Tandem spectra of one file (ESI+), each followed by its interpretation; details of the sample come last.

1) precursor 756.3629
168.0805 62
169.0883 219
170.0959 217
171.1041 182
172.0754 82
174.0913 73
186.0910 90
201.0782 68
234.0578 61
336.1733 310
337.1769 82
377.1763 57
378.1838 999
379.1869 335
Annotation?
Level 4: C41H47F2N7O5 | [M+H]+. It comes off at 760 s.

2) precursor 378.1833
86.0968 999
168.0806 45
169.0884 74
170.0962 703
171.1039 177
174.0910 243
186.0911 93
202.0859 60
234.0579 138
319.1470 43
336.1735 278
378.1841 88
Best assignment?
Main product ions: 336.1735 C17H26N3O2S+, 234.0579 C12H12NO2S+, 186.0911 C12H12NO+, 174.0910 C11H12NO+, 170.0962 C12H12N+, 86.0968 C5H12N+. C19H28N3O3S+; most likely C19H27N3O3S as [M+H]+. No structure assigned. Likely class: Naphthalenes. It comes off at 760 s.
Chance of each structure for C19H27N3O3S [M+H]+: CC(=O)NCCCCCNS(=O)(=O)c1cccc2c(N(C)C)cccc12 (in silico) 0.21; something else 0.79

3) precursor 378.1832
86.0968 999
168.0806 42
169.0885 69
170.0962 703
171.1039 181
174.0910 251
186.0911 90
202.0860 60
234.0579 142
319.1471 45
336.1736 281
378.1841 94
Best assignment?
C19H28N3O3S+; most likely C19H27N3O3S as [M+H]+. No structure assigned. Likely class: Naphthalenes. It comes off at 761 s.
Chance of each structure for C19H27N3O3S [M+H]+: CC(=O)NCCCCCNS(=O)(=O)c1cccc2c(N(C)C)cccc12 (in silico) 0.21; something else 0.79

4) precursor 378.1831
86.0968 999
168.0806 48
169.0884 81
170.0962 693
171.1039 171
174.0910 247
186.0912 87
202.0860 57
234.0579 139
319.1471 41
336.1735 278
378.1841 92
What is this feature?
Assigned ions: 336.1735 C17H26N3O2S+, 174.0910 C11H12NO+, 170.0962 C12H12N+, 86.0968 C5H12N+. C19H28N3O3S+; most likely C19H27N3O3S as [M+H]+. No structure assigned. Likely class: Naphthalenes. It comes off at 761 s.
Chance of each structure for C19H27N3O3S [M+H]+: CC(=O)NCCCCCNS(=O)(=O)c1cccc2c(N(C)C)cccc12 (in silico) 0.21; something else 0.79

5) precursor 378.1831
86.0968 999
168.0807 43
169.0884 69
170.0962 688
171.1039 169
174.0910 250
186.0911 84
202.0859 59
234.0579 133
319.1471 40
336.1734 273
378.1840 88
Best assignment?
Fragment formulas: 336.1734 C17H26N3O2S+, 170.0962 C12H12N+, 86.0968 C5H12N+. C19H28N3O3S+; most likely C19H27N3O3S as [M+H]+. No structure assigned. Likely class: Naphthalenes. It comes off at 762 s.
Chance of each structure for C19H27N3O3S [M+H]+: CC(=O)NCCCCCNS(=O)(=O)c1cccc2c(N(C)C)cccc12 (in silico) 0.21; something else 0.79

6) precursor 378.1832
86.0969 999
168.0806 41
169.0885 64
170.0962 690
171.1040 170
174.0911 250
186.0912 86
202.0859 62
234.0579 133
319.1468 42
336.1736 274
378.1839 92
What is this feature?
C19H28N3O3S+; most likely C19H27N3O3S as [M+H]+. No structure assigned. Likely class: Naphthalenes. It comes off at 763 s.
Chance of each structure for C19H27N3O3S [M+H]+: CC(=O)NCCCCCNS(=O)(=O)c1cccc2c(N(C)C)cccc12 (in silico) 0.21; something else 0.79

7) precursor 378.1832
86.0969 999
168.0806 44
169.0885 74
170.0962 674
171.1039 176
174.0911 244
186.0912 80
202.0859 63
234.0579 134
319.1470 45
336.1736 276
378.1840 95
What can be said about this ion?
Assigned ions: 170.0962 C12H12N+, 86.0969 C5H12N+. C19H28N3O3S+; most likely C19H27N3O3S as [M+H]+. No structure assigned. Likely class: Naphthalenes. It comes off at 763 s.
Chance of each structure for C19H27N3O3S [M+H]+: CC(=O)NCCCCCNS(=O)(=O)c1cccc2c(N(C)C)cccc12 (in silico) 0.21; something else 0.79

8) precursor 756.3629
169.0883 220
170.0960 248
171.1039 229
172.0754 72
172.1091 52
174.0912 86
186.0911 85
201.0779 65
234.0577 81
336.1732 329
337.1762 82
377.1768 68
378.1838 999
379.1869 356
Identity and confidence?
Unknown. It comes off at 764 s.

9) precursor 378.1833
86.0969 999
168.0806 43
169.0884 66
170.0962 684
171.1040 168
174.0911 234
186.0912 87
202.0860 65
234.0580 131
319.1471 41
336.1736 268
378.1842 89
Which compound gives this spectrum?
C19H28N3O3S+; most likely C19H27N3O3S as [M+H]+. No structure assigned. Likely class: Naphthalenes. It comes off at 764 s.
Chance of each structure for C19H27N3O3S [M+H]+: CC(=O)NCCCCCNS(=O)(=O)c1cccc2c(N(C)C)cccc12 (in silico) 0.21; something else 0.79

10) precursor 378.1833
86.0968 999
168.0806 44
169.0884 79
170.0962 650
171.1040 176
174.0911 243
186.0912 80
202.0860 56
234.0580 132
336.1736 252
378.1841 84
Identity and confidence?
C19H28N3O3S+; most likely C19H27N3O3S as [M+H]+. No structure assigned. Likely class: Naphthalenes. It comes off at 765 s.
Chance of each structure for C19H27N3O3S [M+H]+: CC(=O)NCCCCCNS(=O)(=O)c1cccc2c(N(C)C)cccc12 (in silico) 0.21; something else 0.79

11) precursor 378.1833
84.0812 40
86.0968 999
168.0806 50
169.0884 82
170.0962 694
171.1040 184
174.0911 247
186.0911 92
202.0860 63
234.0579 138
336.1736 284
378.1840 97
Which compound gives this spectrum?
Assigned ions: 336.1736 C17H26N3O2S+, 234.0579 C12H12NO2S+, 186.0911 C12H12NO+, 174.0911 C11H12NO+, 170.0962 C12H12N+, 86.0968 C5H12N+. C19H28N3O3S+; most likely C19H27N3O3S as [M+H]+. No structure assigned. Likely class: Naphthalenes. It comes off at 765 s.
Chance of each structure for C19H27N3O3S [M+H]+: CC(=O)NCCCCCNS(=O)(=O)c1cccc2c(N(C)C)cccc12 (in silico) 0.21; something else 0.79

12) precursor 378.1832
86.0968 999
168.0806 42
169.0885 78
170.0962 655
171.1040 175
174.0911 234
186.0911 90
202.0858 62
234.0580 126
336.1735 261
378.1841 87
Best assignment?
Assigned ions: 170.0962 C12H12N+, 86.0968 C5H12N+. C19H28N3O3S+; most likely C19H27N3O3S as [M+H]+. No structure assigned. Likely class: Naphthalenes. It comes off at 766 s.
Chance of each structure for C19H27N3O3S [M+H]+: CC(=O)NCCCCCNS(=O)(=O)c1cccc2c(N(C)C)cccc12 (in silico) 0.21; something else 0.79

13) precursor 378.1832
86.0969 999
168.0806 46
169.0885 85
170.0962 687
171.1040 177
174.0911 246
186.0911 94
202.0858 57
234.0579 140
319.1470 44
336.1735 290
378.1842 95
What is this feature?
C19H28N3O3S+; most likely C19H27N3O3S as [M+H]+. No structure assigned. Likely class: Naphthalenes. It comes off at 767 s.
Chance of each structure for C19H27N3O3S [M+H]+: CC(=O)NCCCCCNS(=O)(=O)c1cccc2c(N(C)C)cccc12 (in silico) 0.21; something else 0.79

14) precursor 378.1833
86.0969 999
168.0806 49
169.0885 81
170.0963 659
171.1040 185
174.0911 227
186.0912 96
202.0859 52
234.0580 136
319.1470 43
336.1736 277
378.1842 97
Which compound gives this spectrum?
Assigned ions: 336.1736 C17H26N3O2S+, 174.0911 C11H12NO+, 170.0963 C12H12N+, 86.0969 C5H12N+. C19H28N3O3S+; most likely C19H27N3O3S as [M+H]+. No structure assigned. Likely class: Naphthalenes. It comes off at 768 s.
Chance of each structure for C19H27N3O3S [M+H]+: CC(=O)NCCCCCNS(=O)(=O)c1cccc2c(N(C)C)cccc12 (in silico) 0.21; something else 0.79

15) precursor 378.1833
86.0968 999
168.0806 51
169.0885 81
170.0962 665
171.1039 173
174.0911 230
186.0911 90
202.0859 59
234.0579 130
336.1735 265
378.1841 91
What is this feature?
C19H28N3O3S+; most likely C19H27N3O3S as [M+H]+. No structure assigned. Likely class: Naphthalenes. It comes off at 768 s.
Chance of each structure for C19H27N3O3S [M+H]+: CC(=O)NCCCCCNS(=O)(=O)c1cccc2c(N(C)C)cccc12 (in silico) 0.21; something else 0.79

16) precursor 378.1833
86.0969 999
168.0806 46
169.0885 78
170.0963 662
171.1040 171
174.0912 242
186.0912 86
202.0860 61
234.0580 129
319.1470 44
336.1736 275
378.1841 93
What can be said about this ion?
Main product ions: 336.1736 C17H26N3O2S+, 234.0580 C12H12NO2S+, 186.0912 C12H12NO+, 174.0912 C11H12NO+, 170.0963 C12H12N+, 86.0969 C5H12N+. C19H28N3O3S+; most likely C19H27N3O3S as [M+H]+. No structure assigned. Likely class: Naphthalenes. It comes off at 769 s.
Chance of each structure for C19H27N3O3S [M+H]+: CC(=O)NCCCCCNS(=O)(=O)c1cccc2c(N(C)C)cccc12 (in silico) 0.21; something else 0.79

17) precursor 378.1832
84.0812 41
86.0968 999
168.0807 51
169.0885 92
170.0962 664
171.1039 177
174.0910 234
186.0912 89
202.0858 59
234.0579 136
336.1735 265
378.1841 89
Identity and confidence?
Assigned ions: 170.0962 C12H12N+, 86.0968 C5H12N+. C19H28N3O3S+; most likely C19H27N3O3S as [M+H]+. No structure assigned. Likely class: Naphthalenes. It comes off at 770 s.
Chance of each structure for C19H27N3O3S [M+H]+: CC(=O)NCCCCCNS(=O)(=O)c1cccc2c(N(C)C)cccc12 (in silico) 0.21; something else 0.79

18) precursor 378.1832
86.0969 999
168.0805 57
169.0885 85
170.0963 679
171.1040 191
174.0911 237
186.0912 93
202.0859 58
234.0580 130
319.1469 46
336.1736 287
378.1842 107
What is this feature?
C19H28N3O3S+; most likely C19H27N3O3S as [M+H]+. No structure assigned. Likely class: Naphthalenes. It comes off at 770 s.
Chance of each structure for C19H27N3O3S [M+H]+: CC(=O)NCCCCCNS(=O)(=O)c1cccc2c(N(C)C)cccc12 (in silico) 0.21; something else 0.79

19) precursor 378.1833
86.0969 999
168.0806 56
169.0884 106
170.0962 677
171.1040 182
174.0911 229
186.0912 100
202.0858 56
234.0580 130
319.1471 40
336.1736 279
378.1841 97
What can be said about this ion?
C19H28N3O3S+; most likely C19H27N3O3S as [M+H]+. No structure assigned. Likely class: Naphthalenes. It comes off at 771 s.
Chance of each structure for C19H27N3O3S [M+H]+: CC(=O)NCCCCCNS(=O)(=O)c1cccc2c(N(C)C)cccc12 (in silico) 0.21; something else 0.79

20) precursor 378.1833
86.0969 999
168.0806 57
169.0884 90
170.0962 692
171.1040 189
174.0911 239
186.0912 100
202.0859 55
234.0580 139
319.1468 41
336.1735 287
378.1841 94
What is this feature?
C19H28N3O3S+; most likely C19H27N3O3S as [M+H]+. No structure assigned. Likely class: Naphthalenes. It comes off at 772 s.
Chance of each structure for C19H27N3O3S [M+H]+: CC(=O)NCCCCCNS(=O)(=O)c1cccc2c(N(C)C)cccc12 (in silico) 0.21; something else 0.79

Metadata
Source given for the study: environmental samples
Method: carboxylic derivatization
Data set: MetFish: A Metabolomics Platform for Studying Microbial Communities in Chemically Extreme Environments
Tags: metabolomics, high-salt samples, microbial communities
